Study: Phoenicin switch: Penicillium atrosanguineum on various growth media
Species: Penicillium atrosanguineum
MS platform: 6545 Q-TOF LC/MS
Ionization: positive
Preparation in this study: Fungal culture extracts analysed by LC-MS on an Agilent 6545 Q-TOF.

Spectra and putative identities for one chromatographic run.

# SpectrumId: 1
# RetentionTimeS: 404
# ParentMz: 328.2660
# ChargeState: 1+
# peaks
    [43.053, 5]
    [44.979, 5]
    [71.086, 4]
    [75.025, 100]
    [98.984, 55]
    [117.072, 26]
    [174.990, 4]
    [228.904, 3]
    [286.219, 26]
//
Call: No annotation.

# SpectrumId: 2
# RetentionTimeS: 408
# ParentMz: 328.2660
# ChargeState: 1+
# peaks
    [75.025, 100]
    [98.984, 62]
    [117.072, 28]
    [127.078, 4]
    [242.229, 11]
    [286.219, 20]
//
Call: No confident match or formula.

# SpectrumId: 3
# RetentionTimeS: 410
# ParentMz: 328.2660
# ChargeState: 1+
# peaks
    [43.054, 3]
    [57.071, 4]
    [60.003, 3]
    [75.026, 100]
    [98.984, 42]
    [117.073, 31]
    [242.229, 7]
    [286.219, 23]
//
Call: No annotation.

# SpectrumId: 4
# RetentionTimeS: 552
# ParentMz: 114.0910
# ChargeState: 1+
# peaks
    [41.037, 22]
    [43.054, 23] <C3H7+ (C3H5NO lost)>
    [55.054, 43] <C4H7+ (C2H5NO lost)>
    [58.028, 10] <C2H4NO+ (C4H8 lost)>
    [69.069, 75] <C5H9+ (CH3NO lost)>
    [77.038, 20]
    [79.053, 14]
    [96.080, 28] <C6H10N+ (H2O lost)>
    [114.091, 100] <C6H12NO+ precursor>
//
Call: Ion C6H12NO+, likely [M+H]+ of C6H11NO; structure open.
Chance of each structure for C6H11NO [M+H]+: Caprolactam, OC1=NCCCCC1 0.31; cyclopentanecarboxamide, NC(=O)C1CCCC1 0.09; something else 0.60

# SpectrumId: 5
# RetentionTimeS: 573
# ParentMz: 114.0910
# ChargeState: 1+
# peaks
    [43.054, 50] <C3H7+ (C3H5NO lost)>
    [44.012, 55]
    [55.055, 45] <C4H7+ (C2H5NO lost)>
    [69.068, 16]
    [71.067, 33]
    [77.038, 15]
    [79.054, 59] <C6H7+ (H2O + NH3 lost)>
    [114.091, 100] <C6H12NO+ precursor>
//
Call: Ion formula C6H12NO+; adduct and structure open.

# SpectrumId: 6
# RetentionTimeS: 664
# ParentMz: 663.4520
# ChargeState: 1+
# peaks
    [495.263, 16] <C30H40O4P+>
    [551.325, 46] <C34H48O4P+>
    [552.329, 4]
    [607.390, 100] <C38H56O4P+ (C4H8 lost)>
    [608.388, 7]
    [663.451, 65] <C42H64O4P+ precursor>
//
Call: [M+H]+ of C42H63O4P. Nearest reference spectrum Tris(2,4-di-tert-butylphenyl)phosphate, CC(C)(C)c1ccc(OP(=O)(Oc2ccc(C(C)(C)C)cc2C(C)(C)C)Oc2ccc(C(C)(C)C)cc2C(C)(C)C)c(C(C)(C)C)c1; the fit is partial, so an isomer is as likely.

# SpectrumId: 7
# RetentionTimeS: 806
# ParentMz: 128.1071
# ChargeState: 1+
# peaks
    [41.038, 5] <C3H5+ (C4H9NO lost)>
    [42.032, 4]
    [43.017, 4] <C2H3O+ (C5H11N lost)>
    [58.064, 19] <C3H8N+ (C4H6O lost)>
    [58.942, 6]
    [60.044, 21] <C2H6NO+ (C5H8 lost)>
    [60.083, 2]
    [69.070, 28] <C5H9+ (C2H5NO lost)>
    [86.961, 2]
    [98.960, 4]
    [99.053, 1]
    [99.968, 1]
    [100.074, 6]
    [128.107, 100] <C7H14NO+ precursor>
//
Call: Ion formula C7H14NO+; adduct and structure open.
